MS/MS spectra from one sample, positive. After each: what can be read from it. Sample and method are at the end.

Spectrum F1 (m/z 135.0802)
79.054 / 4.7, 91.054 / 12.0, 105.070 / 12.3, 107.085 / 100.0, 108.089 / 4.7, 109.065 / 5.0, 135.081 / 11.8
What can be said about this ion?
Composition C9H11O+; not identified further. Eluted at 5.5 min.
Peak assignments: 79.054 C6H7+ (C3H4O lost) | 91.054 C7H7+ (C2H4O lost) | 105.070 C8H9+ (CH2O lost) | 107.085 C8H11+ (CO lost) | 109.065 C7H9O+ (C2H2 lost) | 135.081 precursor

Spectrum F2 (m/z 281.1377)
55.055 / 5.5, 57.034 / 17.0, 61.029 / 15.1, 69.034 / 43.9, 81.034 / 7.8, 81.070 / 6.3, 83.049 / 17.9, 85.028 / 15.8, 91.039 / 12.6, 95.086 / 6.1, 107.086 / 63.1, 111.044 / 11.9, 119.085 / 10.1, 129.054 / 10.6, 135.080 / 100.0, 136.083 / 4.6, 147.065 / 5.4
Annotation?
Composition C15H21O5+; not identified further. Eluted at 5.5 min.
Ranked candidates for C15H22O6 [M+H-H2O]+: 0.27 Cc1ccc(C2OC(CO)C(O)C(C(O)CO)O2)cc1C | 0.09 Cc1ccc(C2OCC(O)C(C(O)C(O)CO)O2)cc1C | 0.07 Cc1ccc(C2OCC(O)C(C(O)C(O)CO)O2)c(C)c1 | 0.57 none of these
Peak assignments: 55.055 C4H7+ | 57.034 C3H5O+ | 61.029 C2H5O2+ | 69.034 C4H5O+ | 81.034 C5H5O+ | 81.070 C6H9+ | 83.049 C5H7O+ (C10H14O4 lost) | 85.028 C4H5O2+ (C11H16O3 lost) | 91.039 C3H7O3+ (C12H14O2 lost) | 95.086 C7H11+ (C8H10O5 lost) | 107.086 C8H11+ (C7H10O5 lost) | 111.044 C6H7O2+ (C9H14O3 lost) | 119.085 C9H11+ (C6H10O5 lost) | 129.054 C6H9O3+ (C9H12O2 lost) | 135.080 C9H11O+ (C6H10O4 lost) | 147.065 C6H11O4+ (C9H10O lost)

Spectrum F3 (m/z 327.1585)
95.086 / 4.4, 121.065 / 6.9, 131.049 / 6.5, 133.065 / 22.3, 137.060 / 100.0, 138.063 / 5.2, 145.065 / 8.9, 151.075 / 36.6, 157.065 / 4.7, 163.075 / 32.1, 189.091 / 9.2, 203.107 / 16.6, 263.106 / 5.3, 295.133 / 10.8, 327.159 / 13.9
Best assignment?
Composition C20H23O4+; not identified further. Eluted at 5.6 min.
Ranked candidates: 0.30 Secoisolariciresinol, COc1cc(CC(CO)C(CO)Cc2ccc(O)c(OC)c2)ccc1O as [M+H-2H2O]+ | 0.03 COc1ccc2c(c1)CC(C1COc3ccc(OC)cc3C1)CO2 as [M+H]+ | 0.67 none of these
Peak assignments: 95.086 C7H11+ | 121.065 C8H9O+ | 131.049 C9H7O+ (C11H16O3 lost) | 133.065 C9H9O+ (C11H14O3 lost) | 137.060 C8H9O2+ (C12H14O2 lost) | 145.065 C10H9O+ (C10H14O3 lost) | 151.075 C9H11O2+ (C11H12O2 lost) | 157.065 C11H9O+ (C9H14O3 lost) | 163.075 C10H11O2+ (C10H12O2 lost) | 189.091 C12H13O2+ (C8H10O2 lost) | 203.107 C13H15O2+ (C7H8O2 lost) | 263.106 C18H15O2+ (C2H8O2 lost) | 295.133 C19H19O3+ (CH4O lost) | 327.159 precursor

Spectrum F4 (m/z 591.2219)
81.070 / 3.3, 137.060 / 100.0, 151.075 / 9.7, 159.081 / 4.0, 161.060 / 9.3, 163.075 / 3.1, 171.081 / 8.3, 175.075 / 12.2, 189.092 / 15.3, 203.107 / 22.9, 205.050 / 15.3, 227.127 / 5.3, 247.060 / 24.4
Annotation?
Not annotated. Eluted at 5.6 min.

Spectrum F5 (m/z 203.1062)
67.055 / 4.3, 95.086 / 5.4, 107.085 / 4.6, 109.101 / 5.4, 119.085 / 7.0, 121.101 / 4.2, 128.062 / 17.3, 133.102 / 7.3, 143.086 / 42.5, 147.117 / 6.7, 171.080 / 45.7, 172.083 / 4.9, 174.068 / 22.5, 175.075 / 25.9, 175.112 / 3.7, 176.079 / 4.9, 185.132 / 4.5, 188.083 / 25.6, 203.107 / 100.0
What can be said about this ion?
Composition C13H15O2+; not identified further. Eluted at 5.6 min.
Peak assignments: 67.055 C5H7+ (C8H8O2 lost) | 95.086 C7H11+ (C6H4O2 lost) | 107.085 C8H11+ (C5H4O2 lost) | 119.085 C9H11+ (C4H4O2 lost) | 121.101 C9H13+ (C4H2O2 lost) | 128.062 C10H8+• | 133.102 C10H13+ (C3H2O2 lost) | 143.086 C11H11+ (C2H4O2 lost) | 147.117 C11H15+ (C2O2 lost) | 171.080 C12H11O+ (CH4O lost) | 174.068 C11H10O2+• | 175.075 C11H11O2+ (C2H4 lost) | 175.112 C12H15O+ (CO lost) | 188.083 C12H12O2+• | 203.107 precursor

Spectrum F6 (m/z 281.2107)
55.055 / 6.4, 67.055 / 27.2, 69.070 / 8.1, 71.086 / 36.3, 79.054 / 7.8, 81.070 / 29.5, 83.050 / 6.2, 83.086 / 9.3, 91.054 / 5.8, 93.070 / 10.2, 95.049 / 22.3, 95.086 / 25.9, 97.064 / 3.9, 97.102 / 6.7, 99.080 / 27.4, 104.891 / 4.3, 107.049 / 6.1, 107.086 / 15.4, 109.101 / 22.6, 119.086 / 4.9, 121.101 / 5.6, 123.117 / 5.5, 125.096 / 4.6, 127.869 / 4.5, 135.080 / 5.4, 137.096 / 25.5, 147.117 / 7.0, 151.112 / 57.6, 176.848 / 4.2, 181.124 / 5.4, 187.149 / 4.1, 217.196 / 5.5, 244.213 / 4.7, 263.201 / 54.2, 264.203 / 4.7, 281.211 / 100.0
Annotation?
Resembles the [M+H]+ spectrum of FA 18:3;O (m/z 295.2268); the precursor differs by -CH2. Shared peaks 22, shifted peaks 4. Ion C17H29O3+, neutral C17H28O3. The formula is firmer than the structure. Eluted at 5.7 min.
Peak assignments: 55.055 C4H7+ | 67.055 C5H7+ | 69.070 C5H9+ | 71.086 C5H11+ | 79.054 C6H7+ | 81.070 C6H9+ | 83.050 C5H7O+ (C12H22O2 lost) | 83.086 C6H11+ (C11H18O3 lost) | 91.054 C7H7+ (C10H22O3 lost) | 93.070 C7H9+ (C10H20O3 lost) | 95.049 C6H7O+ (C11H22O2 lost) | 95.086 C7H11+ (C10H18O3 lost) | 97.064 C6H9O+ (C11H20O2 lost) | 97.102 C7H13+ (C10H16O3 lost) | 99.080 C6H11O+ (C11H18O2 lost) | 107.049 C7H7O+ (C10H22O2 lost) | 107.086 C8H11+ (C9H18O3 lost) | 109.101 C8H13+ (C9H16O3 lost) | 119.086 C9H11+ (C8H18O3 lost) | 121.101 C9H13+ (C8H16O3 lost) | 123.117 C9H15+ (C8H14O3 lost) | 125.096 C8H13O+ (C9H16O2 lost) | 137.096 C9H13O+ (C8H16O2 lost) | 147.117 C11H15+ (C6H14O3 lost) | 151.112 C10H15O+ (C7H14O2 lost) | 263.201 C17H27O2+ (H2O lost) | 281.211 precursor

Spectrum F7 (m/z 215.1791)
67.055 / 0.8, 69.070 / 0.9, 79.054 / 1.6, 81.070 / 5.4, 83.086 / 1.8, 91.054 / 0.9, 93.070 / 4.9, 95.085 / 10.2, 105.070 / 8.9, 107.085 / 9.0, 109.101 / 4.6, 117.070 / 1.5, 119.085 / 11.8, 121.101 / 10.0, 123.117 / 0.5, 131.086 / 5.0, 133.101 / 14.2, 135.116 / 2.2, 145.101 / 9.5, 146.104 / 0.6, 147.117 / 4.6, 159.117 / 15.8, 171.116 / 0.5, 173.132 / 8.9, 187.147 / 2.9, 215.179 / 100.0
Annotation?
Composition C16H23+; not identified further. Eluted at 5.7 min.
Peak assignments: 67.055 C5H7+ (C11H16 lost) | 69.070 C5H9+ (C11H14 lost) | 79.054 C6H7+ (C10H16 lost) | 81.070 C6H9+ (C10H14 lost) | 83.086 C6H11+ (C10H12 lost) | 91.054 C7H7+ (C9H16 lost) | 93.070 C7H9+ (C9H14 lost) | 95.085 C7H11+ (C9H12 lost) | 105.070 C8H9+ (C8H14 lost) | 107.085 C8H11+ (C8H12 lost) | 109.101 C8H13+ (C8H10 lost) | 117.070 C9H9+ (C7H14 lost) | 119.085 C9H11+ (C7H12 lost) | 121.101 C9H13+ (C7H10 lost) | 131.086 C10H11+ (C6H12 lost) | 133.101 C10H13+ (C6H10 lost) | 135.116 C10H15+ (C6H8 lost) | 145.101 C11H13+ (C5H10 lost) | 147.117 C11H15+ (C5H8 lost) | 159.117 C12H15+ (C4H8 lost) | 173.132 C13H17+ (C3H6 lost) | 187.147 C14H19+ (C2H4 lost) | 215.179 precursor

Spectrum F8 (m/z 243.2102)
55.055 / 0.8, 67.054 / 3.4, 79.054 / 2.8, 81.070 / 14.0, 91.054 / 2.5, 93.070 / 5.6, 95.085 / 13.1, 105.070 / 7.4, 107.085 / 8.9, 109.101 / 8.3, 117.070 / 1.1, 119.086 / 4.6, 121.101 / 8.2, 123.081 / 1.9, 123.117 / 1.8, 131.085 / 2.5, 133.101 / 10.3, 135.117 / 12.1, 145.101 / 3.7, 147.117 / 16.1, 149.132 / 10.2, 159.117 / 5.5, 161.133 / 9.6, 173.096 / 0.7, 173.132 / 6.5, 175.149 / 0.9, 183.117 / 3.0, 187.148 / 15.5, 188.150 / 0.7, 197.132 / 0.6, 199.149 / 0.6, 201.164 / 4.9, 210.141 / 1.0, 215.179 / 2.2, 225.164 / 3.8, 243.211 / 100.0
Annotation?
Composition C18H27+; not identified further. Eluted at 5.7 min.
Peak assignments: 55.055 C4H7+ (C14H20 lost) | 67.054 C5H7+ (C13H20 lost) | 79.054 C6H7+ (C12H20 lost) | 81.070 C6H9+ (C12H18 lost) | 91.054 C7H7+ (C11H20 lost) | 93.070 C7H9+ (C11H18 lost) | 95.085 C7H11+ (C11H16 lost) | 105.070 C8H9+ (C10H18 lost) | 107.085 C8H11+ (C10H16 lost) | 109.101 C8H13+ (C10H14 lost) | 117.070 C9H9+ (C9H18 lost) | 119.086 C9H11+ (C9H16 lost) | 121.101 C9H13+ (C9H14 lost) | 123.117 C9H15+ (C9H12 lost) | 131.085 C10H11+ (C8H16 lost) | 133.101 C10H13+ (C8H14 lost) | 135.117 C10H15+ (C8H12 lost) | 145.101 C11H13+ (C7H14 lost) | 147.117 C11H15+ (C7H12 lost) | 149.132 C11H17+ (C7H10 lost) | 159.117 C12H15+ (C6H12 lost) | 161.133 C12H17+ (C6H10 lost) | 173.132 C13H17+ (C5H10 lost) | 175.149 C13H19+ (C5H8 lost) | 187.148 C14H19+ (C4H8 lost) | 201.164 C15H21+ (C3H6 lost) | 215.179 C16H23+ (C2H4 lost) | 243.211 precursor

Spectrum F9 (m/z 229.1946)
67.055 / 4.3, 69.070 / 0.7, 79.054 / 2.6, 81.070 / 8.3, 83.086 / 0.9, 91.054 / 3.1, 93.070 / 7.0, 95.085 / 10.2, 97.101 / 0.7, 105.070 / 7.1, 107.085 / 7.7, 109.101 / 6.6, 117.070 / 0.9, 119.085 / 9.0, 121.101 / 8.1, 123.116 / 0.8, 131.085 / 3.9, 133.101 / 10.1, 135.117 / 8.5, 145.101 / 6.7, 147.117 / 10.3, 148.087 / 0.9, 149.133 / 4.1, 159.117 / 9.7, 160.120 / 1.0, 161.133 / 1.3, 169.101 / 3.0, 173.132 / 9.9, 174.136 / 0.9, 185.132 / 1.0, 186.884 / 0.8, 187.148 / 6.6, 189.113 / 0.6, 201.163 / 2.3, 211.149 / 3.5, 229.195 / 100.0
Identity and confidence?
Composition C17H25+; not identified further. Eluted at 5.7 min.
Peak assignments: 67.055 C5H7+ (C12H18 lost) | 69.070 C5H9+ (C12H16 lost) | 79.054 C6H7+ (C11H18 lost) | 81.070 C6H9+ (C11H16 lost) | 83.086 C6H11+ (C11H14 lost) | 91.054 C7H7+ (C10H18 lost) | 93.070 C7H9+ (C10H16 lost) | 95.085 C7H11+ (C10H14 lost) | 97.101 C7H13+ (C10H12 lost) | 105.070 C8H9+ (C9H16 lost) | 107.085 C8H11+ (C9H14 lost) | 109.101 C8H13+ (C9H12 lost) | 117.070 C9H9+ (C8H16 lost) | 119.085 C9H11+ (C8H14 lost) | 121.101 C9H13+ (C8H12 lost) | 123.116 C9H15+ (C8H10 lost) | 131.085 C10H11+ (C7H14 lost) | 133.101 C10H13+ (C7H12 lost) | 135.117 C10H15+ (C7H10 lost) | 145.101 C11H13+ (C6H12 lost) | 147.117 C11H15+ (C6H10 lost) | 149.133 C11H17+ (C6H8 lost) | 159.117 C12H15+ (C5H10 lost) | 161.133 C12H17+ (C5H8 lost) | 173.132 C13H17+ (C4H8 lost) | 185.132 C14H17+ (C3H8 lost) | 187.148 C14H19+ (C3H6 lost) | 201.163 C15H21+ (C2H4 lost) | 229.195 precursor

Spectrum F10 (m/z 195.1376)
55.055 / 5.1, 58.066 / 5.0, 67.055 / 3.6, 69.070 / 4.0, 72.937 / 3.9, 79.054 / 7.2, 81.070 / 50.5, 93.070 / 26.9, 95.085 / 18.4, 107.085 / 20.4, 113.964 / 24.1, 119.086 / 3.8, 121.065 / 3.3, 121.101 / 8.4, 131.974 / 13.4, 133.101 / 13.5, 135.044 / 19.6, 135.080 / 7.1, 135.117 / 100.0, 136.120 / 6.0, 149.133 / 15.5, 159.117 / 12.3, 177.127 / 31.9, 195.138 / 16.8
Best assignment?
Composition C12H19O2+; not identified further. Eluted at 5.7 min.
Peak assignments: 55.055 C4H7+ (C8H12O2 lost) | 69.070 C5H9+ (C7H10O2 lost) | 79.054 C6H7+ (C6H12O2 lost) | 81.070 C6H9+ (C6H10O2 lost) | 93.070 C7H9+ (C5H10O2 lost) | 95.085 C7H11+ (C5H8O2 lost) | 107.085 C8H11+ (C4H8O2 lost) | 121.101 C9H13+ (C3H6O2 lost) | 133.101 C10H13+ (C2H6O2 lost) | 135.080 C9H11O+ (C3H8O lost) | 135.117 C10H15+ (C2H4O2 lost) | 149.133 C11H17+ (CH2O2 lost) | 159.117 C12H15+ (2 H2O lost) | 177.127 C12H17O+ (H2O lost) | 195.138 precursor

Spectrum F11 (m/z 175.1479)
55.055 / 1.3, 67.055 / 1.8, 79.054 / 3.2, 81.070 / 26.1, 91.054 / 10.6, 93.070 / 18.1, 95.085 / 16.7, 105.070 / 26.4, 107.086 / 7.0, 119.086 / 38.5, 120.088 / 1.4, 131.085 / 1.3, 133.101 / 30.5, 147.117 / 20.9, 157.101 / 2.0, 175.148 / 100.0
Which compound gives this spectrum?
Composition C13H19+; not identified further. Eluted at 5.7 min.
Peak assignments: 67.055 C5H7+ (C8H12 lost) | 79.054 C6H7+ (C7H12 lost) | 81.070 C6H9+ (C7H10 lost) | 91.054 C7H7+ (C6H12 lost) | 93.070 C7H9+ (C6H10 lost) | 95.085 C7H11+ (C6H8 lost) | 105.070 C8H9+ (C5H10 lost) | 107.086 C8H11+ (C5H8 lost) | 119.086 C9H11+ (C4H8 lost) | 133.101 C10H13+ (C3H6 lost) | 147.117 C11H15+ (C2H4 lost) | 175.148 precursor

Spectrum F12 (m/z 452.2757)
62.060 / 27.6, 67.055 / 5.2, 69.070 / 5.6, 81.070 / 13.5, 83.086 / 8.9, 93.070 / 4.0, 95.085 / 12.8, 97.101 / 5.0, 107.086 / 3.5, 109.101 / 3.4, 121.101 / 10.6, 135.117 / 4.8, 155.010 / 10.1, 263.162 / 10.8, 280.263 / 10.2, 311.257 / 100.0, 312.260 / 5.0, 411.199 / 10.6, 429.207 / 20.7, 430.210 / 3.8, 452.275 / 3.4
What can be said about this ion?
Level 3: LPE 16:1 | C21H42NO7P | [M+H]+. Eluted at 5.7 min.
Peak assignments: 62.060 C2H8NO+ | 67.055 C5H7+ | 69.070 C5H9+ | 81.070 C6H9+ | 83.086 C6H11+ | 95.085 C7H11+ | 97.101 C7H13+ | 121.101 C9H13+ | 135.117 C10H15+ | 155.010 C3H8O5P+ | 280.263 C18H34NO+ (C3H9O6P lost) | 311.257 C19H35O3+ (C2H8NO4P lost) | 452.275 precursor

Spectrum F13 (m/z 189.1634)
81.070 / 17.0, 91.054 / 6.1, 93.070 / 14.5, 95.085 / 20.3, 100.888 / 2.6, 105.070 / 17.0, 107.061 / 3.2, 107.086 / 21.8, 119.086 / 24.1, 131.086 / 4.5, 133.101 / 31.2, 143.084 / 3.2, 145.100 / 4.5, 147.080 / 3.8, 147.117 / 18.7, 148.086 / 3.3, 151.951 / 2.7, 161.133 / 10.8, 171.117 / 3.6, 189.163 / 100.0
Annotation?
Composition C14H21+; not identified further. Eluted at 5.8 min.
Peak assignments: 81.070 C6H9+ (C8H12 lost) | 91.054 C7H7+ (C7H14 lost) | 93.070 C7H9+ (C7H12 lost) | 95.085 C7H11+ (C7H10 lost) | 105.070 C8H9+ (C6H12 lost) | 107.086 C8H11+ (C6H10 lost) | 119.086 C9H11+ (C5H10 lost) | 131.086 C10H11+ (C4H10 lost) | 133.101 C10H13+ (C4H8 lost) | 145.100 C11H13+ (C3H8 lost) | 147.117 C11H15+ (C3H6 lost) | 161.133 C12H17+ (C2H4 lost) | 189.163 precursor

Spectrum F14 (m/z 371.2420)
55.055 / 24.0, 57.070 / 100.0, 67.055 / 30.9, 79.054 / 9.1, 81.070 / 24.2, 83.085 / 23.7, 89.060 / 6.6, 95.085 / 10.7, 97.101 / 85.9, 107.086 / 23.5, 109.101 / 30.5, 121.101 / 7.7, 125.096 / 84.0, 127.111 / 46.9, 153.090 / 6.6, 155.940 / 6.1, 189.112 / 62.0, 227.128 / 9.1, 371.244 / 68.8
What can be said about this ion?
Best ion formula, uncertain: C20H35O6+. Eluted at 5.9 min.
Peak assignments: 55.055 C4H7+ | 57.070 C4H9+ | 67.055 C5H7+ | 79.054 C6H7+ | 81.070 C6H9+ | 83.085 C6H11+ | 89.060 C4H9O2+ | 95.085 C7H11+ | 97.101 C7H13+ | 107.086 C8H11+ | 109.101 C8H13+ | 121.101 C9H13+ | 125.096 C8H13O+ | 127.111 C8H15O+ | 153.090 C9H13O2+ | 189.112 C9H17O4+ (C11H18O2 lost) | 227.128 C12H19O4+ (C8H16O2 lost) | 371.244 precursor

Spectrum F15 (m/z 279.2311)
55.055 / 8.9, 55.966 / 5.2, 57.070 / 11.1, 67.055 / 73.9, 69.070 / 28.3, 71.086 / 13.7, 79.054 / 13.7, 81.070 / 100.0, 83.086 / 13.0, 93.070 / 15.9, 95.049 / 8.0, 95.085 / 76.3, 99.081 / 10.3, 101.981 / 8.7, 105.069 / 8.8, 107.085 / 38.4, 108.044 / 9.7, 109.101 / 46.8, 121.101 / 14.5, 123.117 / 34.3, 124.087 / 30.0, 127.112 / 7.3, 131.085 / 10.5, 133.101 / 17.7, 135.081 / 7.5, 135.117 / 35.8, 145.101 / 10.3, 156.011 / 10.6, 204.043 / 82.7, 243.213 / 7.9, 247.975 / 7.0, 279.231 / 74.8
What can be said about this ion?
Composition C18H31O2+; not identified further. Likely class: Fatty Acyls. Eluted at 5.9 min.
Peak assignments: 55.055 C4H7+ | 57.070 C4H9+ | 67.055 C5H7+ | 69.070 C5H9+ | 71.086 C5H11+ | 79.054 C6H7+ | 81.070 C6H9+ (C12H22O2 lost) | 83.086 C6H11+ (C12H20O2 lost) | 93.070 C7H9+ (C11H22O2 lost) | 95.049 C6H7O+ (C12H24O lost) | 95.085 C7H11+ (C11H20O2 lost) | 99.081 C6H11O+ (C12H20O lost) | 105.069 C8H9+ (C10H22O2 lost) | 107.085 C8H11+ (C10H20O2 lost) | 109.101 C8H13+ (C10H18O2 lost) | 121.101 C9H13+ (C9H18O2 lost) | 123.117 C9H15+ (C9H16O2 lost) | 127.112 C8H15O+ (C10H16O lost) | 131.085 C10H11+ (C8H20O2 lost) | 133.101 C10H13+ (C8H18O2 lost) | 135.081 C9H11O+ (C9H20O lost) | 135.117 C10H15+ (C8H16O2 lost) | 145.101 C11H13+ (C7H18O2 lost) | 279.231 precursor

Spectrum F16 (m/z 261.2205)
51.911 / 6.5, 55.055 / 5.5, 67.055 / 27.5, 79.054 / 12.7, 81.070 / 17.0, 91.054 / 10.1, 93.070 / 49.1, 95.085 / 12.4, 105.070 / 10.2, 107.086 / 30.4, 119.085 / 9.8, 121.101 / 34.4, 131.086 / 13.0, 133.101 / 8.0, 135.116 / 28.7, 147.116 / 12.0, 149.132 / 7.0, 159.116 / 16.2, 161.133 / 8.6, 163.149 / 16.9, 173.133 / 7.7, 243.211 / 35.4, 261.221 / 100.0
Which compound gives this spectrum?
Composition C18H29O+; not identified further. Eluted at 5.9 min.
Peak assignments: 55.055 C4H7+ | 67.055 C5H7+ (C13H22O lost) | 79.054 C6H7+ (C12H22O lost) | 81.070 C6H9+ (C12H20O lost) | 91.054 C7H7+ (C11H22O lost) | 93.070 C7H9+ (C11H20O lost) | 95.085 C7H11+ (C11H18O lost) | 105.070 C8H9+ (C10H20O lost) | 107.086 C8H11+ (C10H18O lost) | 119.085 C9H11+ (C9H18O lost) | 121.101 C9H13+ (C9H16O lost) | 131.086 C10H11+ (C8H18O lost) | 133.101 C10H13+ (C8H16O lost) | 135.116 C10H15+ (C8H14O lost) | 147.116 C11H15+ (C7H14O lost) | 149.132 C11H17+ (C7H12O lost) | 159.116 C12H15+ (C6H14O lost) | 161.133 C12H17+ (C6H12O lost) | 163.149 C12H19+ (C6H10O lost) | 173.133 C13H17+ (C5H12O lost) | 243.211 C18H27+ (H2O lost) | 261.221 precursor

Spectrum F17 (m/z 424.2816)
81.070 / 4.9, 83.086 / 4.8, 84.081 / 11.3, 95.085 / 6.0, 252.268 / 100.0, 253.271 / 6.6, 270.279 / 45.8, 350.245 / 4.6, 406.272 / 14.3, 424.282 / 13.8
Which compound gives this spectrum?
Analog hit: LPE O-16:1 | [M+H]+ | delta -14.0157 | -CH2. (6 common, 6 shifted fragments) So [M+H]+ of C20H42NO6P. Likely change: one CH2 fewer (demethylated form or lower homolog). The scaffold is a hypothesis. Eluted at 5.9 min.
Peak assignments: 81.070 C6H9+ | 83.086 C6H11+ | 84.081 C5H10N+ | 95.085 C7H11+ | 252.268 C17H34N+ (C3H9O6P lost) | 270.279 C17H36NO+ (C3H7O5P lost) | 350.245 C17H37NO4P+ (C3H6O2 lost) | 406.272 C20H41NO5P+ (H2O lost) | 424.282 precursor

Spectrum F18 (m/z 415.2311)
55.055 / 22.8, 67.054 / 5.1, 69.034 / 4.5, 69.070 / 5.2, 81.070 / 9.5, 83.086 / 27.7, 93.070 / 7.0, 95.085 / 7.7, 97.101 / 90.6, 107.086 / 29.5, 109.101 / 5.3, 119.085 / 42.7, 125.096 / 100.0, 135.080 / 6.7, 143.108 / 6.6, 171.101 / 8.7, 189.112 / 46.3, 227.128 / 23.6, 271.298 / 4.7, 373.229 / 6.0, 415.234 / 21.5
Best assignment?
Composition C21H35O8+; not identified further. Eluted at 6.0 min.
Peak assignments: 55.055 C4H7+ | 67.054 C5H7+ | 69.034 C4H5O+ | 69.070 C5H9+ | 81.070 C6H9+ | 83.086 C6H11+ | 93.070 C7H9+ | 95.085 C7H11+ | 97.101 C7H13+ | 107.086 C8H11+ | 109.101 C8H13+ | 119.085 C9H11+ | 125.096 C8H13O+ | 135.080 C9H11O+ | 171.101 C9H15O3+ | 189.112 C9H17O4+ | 227.128 C12H19O4+ (C9H16O4 lost) | 415.234 precursor

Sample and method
Source: Homo sapiens
Mass spectrometer: Q Exactive
Method: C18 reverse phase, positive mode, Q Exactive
Material: stool
Treatment: sleep restriction/sleep loss
Extract: ethanol-water (9:1)
Time: visit 1
Project: ONR Primary - Stool
Keywords: metabolomics, GNPS, Humans, Sleep
